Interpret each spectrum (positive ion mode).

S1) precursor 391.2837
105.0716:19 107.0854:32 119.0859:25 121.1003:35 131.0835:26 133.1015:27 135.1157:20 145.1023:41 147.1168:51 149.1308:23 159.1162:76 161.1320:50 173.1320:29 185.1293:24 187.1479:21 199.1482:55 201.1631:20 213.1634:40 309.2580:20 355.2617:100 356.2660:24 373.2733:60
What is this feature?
Likely formula C24H38O4 ([M+H]+, ion C24H39O4+). Likely class: Steroids and steroid derivatives. Observed at 5.7 min.
Peak assignments: m/z 373.2733 C24H37O3+ (loss of H2O) | m/z 355.2617 C24H35O2+ (loss of 2 H2O) | m/z 309.2580 C23H33+ (loss of CH6O4) | m/z 213.1634 C16H21+ (loss of C8H18O4) | m/z 201.1631 C15H21+ (loss of C9H18O4) | m/z 199.1482 C15H19+ (loss of C9H20O4) | m/z 187.1479 C14H19+ | m/z 173.1320 C13H17+ | m/z 161.1320 C12H17+ | m/z 159.1162 C12H15+ | m/z 149.1308 C11H17+ | m/z 147.1168 C11H15+ | m/z 135.1157 C10H15+ | m/z 133.1015 C10H13+ | m/z 121.1003 C9H13+ | m/z 119.0859 C9H11+ | m/z 107.0854 C8H11+
Candidates for C24H38O4 [M+H]+, with the chance of each: CC(CCC(=O)O)C1CCC2C3CC(=O)C4CC(O)CCC4(C)C3CCC12C 0.09 | 3beta,7beta-Dihydroxychol-5-en-24-oic Acid, CC(CCC(=O)O)C1CCC2C3C(O)C=C4CC(O)CCC4(C)C3CCC12C 0.05 | none of these 0.86

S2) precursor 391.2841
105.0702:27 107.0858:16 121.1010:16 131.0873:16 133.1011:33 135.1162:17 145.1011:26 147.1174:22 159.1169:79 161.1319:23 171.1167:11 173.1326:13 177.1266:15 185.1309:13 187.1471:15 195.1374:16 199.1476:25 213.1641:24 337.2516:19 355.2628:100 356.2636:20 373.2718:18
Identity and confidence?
Likely formula C24H38O4 ([M+H]+, ion C24H39O4+). Likely class: Steroids and steroid derivatives. Observed at 5.7 min.
Peak assignments: m/z 373.2718 C24H37O3+ (loss of H2O) | m/z 355.2628 C24H35O2+ (loss of 2 H2O) | m/z 337.2516 C24H33O+ (loss of 3 H2O) | m/z 213.1641 C16H21+ (loss of C8H18O4) | m/z 199.1476 C15H19+ (loss of C9H20O4) | m/z 195.1374 C12H19O2+ (loss of C12H20O2) | m/z 187.1471 C14H19+ | m/z 185.1309 C14H17+ | m/z 177.1266 C12H17O+ | m/z 173.1326 C13H17+ | m/z 171.1167 C13H15+ | m/z 161.1319 C12H17+ | m/z 159.1169 C12H15+ | m/z 147.1174 C11H15+ | m/z 145.1011 C11H13+ | m/z 135.1162 C10H15+ | m/z 133.1011 C10H13+ | m/z 121.1010 C9H13+ | m/z 107.0858 C8H11+ | m/z 105.0702 C8H9+
Candidates for C24H38O4 [M+H]+, with the chance of each: CC(CCC(=O)O)C1CCC2C3CC(=O)C4CC(O)CCC4(C)C3CCC12C 0.09 | 3beta,7beta-Dihydroxychol-5-en-24-oic Acid, CC(CCC(=O)O)C1CCC2C3C(O)C=C4CC(O)CCC4(C)C3CCC12C 0.05 | none of these 0.86

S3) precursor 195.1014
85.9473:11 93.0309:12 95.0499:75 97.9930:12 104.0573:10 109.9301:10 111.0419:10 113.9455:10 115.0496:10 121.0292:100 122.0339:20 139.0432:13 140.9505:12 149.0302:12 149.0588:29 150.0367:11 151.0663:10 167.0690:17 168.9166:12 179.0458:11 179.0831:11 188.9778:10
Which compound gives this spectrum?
Likely formula C11H14O3 ([M+H]+, ion C11H15O3+). Observed at 6.1 min.
Peak assignments: m/z 167.0690 C9H11O3+ (loss of C2H4) | m/z 149.0588 C9H9O2+ (loss of C2H6O) | m/z 121.0292 C7H5O2+ (loss of C4H10O) | m/z 95.0499 C6H7O+ (loss of C5H8O2)
Candidates for C11H14O3 [M+H]+, with the chance of each: Butyl paraben, CCCCOC(=O)c1ccc(O)cc1 0.28 | Ethyl 4-ethoxybenzoate, CCOC(=O)c1ccc(OCC)cc1 0.06 | Isobutyl 4-hydroxybenzoate, CC(C)COC(=O)c1ccc(O)cc1 0.05 | none of these 0.61

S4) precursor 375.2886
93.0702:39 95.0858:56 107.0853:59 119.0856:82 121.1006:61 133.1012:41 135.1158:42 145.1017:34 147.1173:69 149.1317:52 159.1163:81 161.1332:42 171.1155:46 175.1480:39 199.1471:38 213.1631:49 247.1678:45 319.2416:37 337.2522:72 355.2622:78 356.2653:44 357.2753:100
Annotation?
Composition C24H39O3+; not identified further. Likely class: Steroids and steroid derivatives. Observed at 6.2 min.
Peak assignments: m/z 357.2753 C24H37O2+ (loss of H2O) | m/z 247.1678 C16H23O2+ (loss of C8H16O) | m/z 213.1631 C16H21+ (loss of C8H18O3) | m/z 199.1471 C15H19+ (loss of C9H20O3) | m/z 175.1480 C13H19+ | m/z 171.1155 C13H15+ | m/z 161.1332 C12H17+ | m/z 159.1163 C12H15+ | m/z 149.1317 C11H17+ | m/z 147.1173 C11H15+ | m/z 145.1017 C11H13+ | m/z 135.1158 C10H15+ | m/z 133.1012 C10H13+ | m/z 121.1006 C9H13+ | m/z 119.0856 C9H11+ | m/z 107.0853 C8H11+ | m/z 95.0858 C7H11+ | m/z 93.0702 C7H9+

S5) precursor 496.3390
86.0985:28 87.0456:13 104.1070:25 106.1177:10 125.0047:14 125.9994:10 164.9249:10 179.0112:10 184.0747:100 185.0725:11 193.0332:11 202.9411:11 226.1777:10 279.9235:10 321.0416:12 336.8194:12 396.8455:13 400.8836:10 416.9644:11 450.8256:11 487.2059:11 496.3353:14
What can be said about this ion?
[M+H]+ of LPC 16:0, C24H50NO7P (rule-based lipid annotation). The spectrum gives chain length, not branching or attachment site. Observed at 6.7 min.
Peak assignments: m/z 496.3353 C24H51NO7P+ precursor | m/z 226.1777 C13H24NO2+ | m/z 184.0747 C12H10NO+ | m/z 104.1070 C5H14NO+

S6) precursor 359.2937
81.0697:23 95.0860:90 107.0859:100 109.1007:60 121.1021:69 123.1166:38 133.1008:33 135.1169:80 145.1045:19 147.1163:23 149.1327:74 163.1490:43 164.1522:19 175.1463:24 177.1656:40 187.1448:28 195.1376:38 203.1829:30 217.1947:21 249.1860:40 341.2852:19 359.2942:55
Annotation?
Neutral formula C24H40O3 ([M+H-H2O]+); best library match Lithocholic acid, SMILES CC(CCC(=O)O)C1CCC2C3CCC4CC(O)CCC4(C)C3CCC12C. Compound class: Steroids and steroid derivatives. Observed at 7.2 min.
Peak assignments: m/z 359.2942 C24H39O2+ precursor | m/z 341.2852 C24H37O+ (loss of H2O) | m/z 249.1860 C16H25O2+ (loss of C8H14) | m/z 217.1947 C16H25+ (loss of C8H14O2) | m/z 195.1376 C12H19O2+ (loss of C12H20) | m/z 175.1463 C13H19+ (loss of C11H20O2) | m/z 163.1490 C12H19+ (loss of C12H20O2) | m/z 149.1327 C11H17+ | m/z 147.1163 C11H15+ | m/z 135.1169 C10H15+ | m/z 133.1008 C10H13+ | m/z 123.1166 C9H15+ | m/z 121.1021 C9H13+ | m/z 109.1007 C8H13+ | m/z 107.0859 C8H11+ | m/z 95.0860 C7H11+

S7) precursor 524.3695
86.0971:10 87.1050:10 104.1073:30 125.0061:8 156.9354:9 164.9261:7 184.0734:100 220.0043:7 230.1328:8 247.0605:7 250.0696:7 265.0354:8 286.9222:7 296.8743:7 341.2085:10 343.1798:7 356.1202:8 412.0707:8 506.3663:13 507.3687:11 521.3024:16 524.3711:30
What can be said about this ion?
Level 3: LPC 18:0 | C26H54NO7P | [M+H]+. The spectrum gives chain length, not branching or attachment site. Observed at 7.3 min.
Peak assignments: m/z 524.3711 C26H55NO7P+ precursor | m/z 341.2085 C15H34O6P+ (loss of C11H21NO) | m/z 184.0734 C5H15NO4P+ | m/z 104.1073 C5H14NO+ | m/z 86.0971 C5H12N+

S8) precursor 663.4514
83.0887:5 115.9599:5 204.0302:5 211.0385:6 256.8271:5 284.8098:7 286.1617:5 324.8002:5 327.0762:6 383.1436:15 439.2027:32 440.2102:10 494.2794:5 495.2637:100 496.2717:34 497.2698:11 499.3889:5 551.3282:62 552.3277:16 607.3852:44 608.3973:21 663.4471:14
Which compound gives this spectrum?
[M+H]+ of C42H63O4P. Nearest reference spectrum Tris(2,4-di-tert-butylphenyl)phosphate, O=P(Oc1ccc(C(C)(C)C)cc1C(C)(C)C)(Oc1ccc(C(C)(C)C)cc1C(C)(C)C)Oc1ccc(C(C)(C)C)cc1C(C)(C)C; the fit is partial, so an isomer is as likely. (Organic phosphoric acids and derivatives). Observed at 9.5 min.
Peak assignments: m/z 663.4471 C42H64O4P+ precursor | m/z 551.3282 C34H48O4P+ (loss of C8H16) | m/z 495.2637 C30H40O4P+ (loss of C12H24) | m/z 439.2027 C26H32O4P+ | m/z 327.0762 C18H16O4P+

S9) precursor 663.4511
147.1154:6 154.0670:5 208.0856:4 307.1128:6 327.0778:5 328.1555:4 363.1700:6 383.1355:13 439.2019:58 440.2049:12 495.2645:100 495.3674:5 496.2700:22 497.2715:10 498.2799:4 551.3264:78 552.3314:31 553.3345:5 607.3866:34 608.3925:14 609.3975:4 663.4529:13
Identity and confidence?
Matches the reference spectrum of Tris(2,4-di-tert-butylphenyl)phosphate. Formula C42H63O4P, ion [M+H]+, structure C(C)(C)(C)c1ccc(OP(=O)(Oc2ccc(C(C)(C)C)cc2C(C)(C)C)Oc2ccc(C(C)(C)C)cc2C(C)(C)C)c(C(C)(C)C)c1. Belongs to Organic acids and derivatives > Organic phosphoric acids and derivatives. Observed at 9.5 min.
Peak assignments: m/z 663.4529 C42H64O4P+ precursor | m/z 607.3866 C38H56O4P+ (loss of C4H8) | m/z 551.3264 C34H48O4P+ (loss of C8H16) | m/z 495.2645 C30H40O4P+ (loss of C12H24) | m/z 439.2019 C26H32O4P+

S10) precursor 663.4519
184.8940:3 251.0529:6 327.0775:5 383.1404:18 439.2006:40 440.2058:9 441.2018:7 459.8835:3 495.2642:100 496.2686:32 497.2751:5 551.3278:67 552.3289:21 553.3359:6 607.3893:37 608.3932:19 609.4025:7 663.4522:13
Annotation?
Level 2: Tris(2,4-di-tert-butylphenyl)phosphate | C42H63O4P | [M+H]+ | CC(C)(C)c1ccc(OP(=O)(Oc2ccc(C(C)(C)C)cc2C(C)(C)C)Oc2ccc(C(C)(C)C)cc2C(C)(C)C)c(C(C)(C)C)c1. Class: Organic phosphoric acids and derivatives. Observed at 9.5 min.
Peak assignments: m/z 609.4025 C38H58O4P+ (loss of C4H6) | m/z 607.3893 C38H56O4P+ (loss of C4H8) | m/z 551.3278 C34H48O4P+ (loss of C8H16) | m/z 495.2642 C30H40O4P+ (loss of C12H24) | m/z 439.2006 C26H32O4P+ | m/z 383.1404 C22H24O4P+

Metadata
The study covers: Homo sapiens, Rattus norvegicus
Acquired on: maXis
Preparation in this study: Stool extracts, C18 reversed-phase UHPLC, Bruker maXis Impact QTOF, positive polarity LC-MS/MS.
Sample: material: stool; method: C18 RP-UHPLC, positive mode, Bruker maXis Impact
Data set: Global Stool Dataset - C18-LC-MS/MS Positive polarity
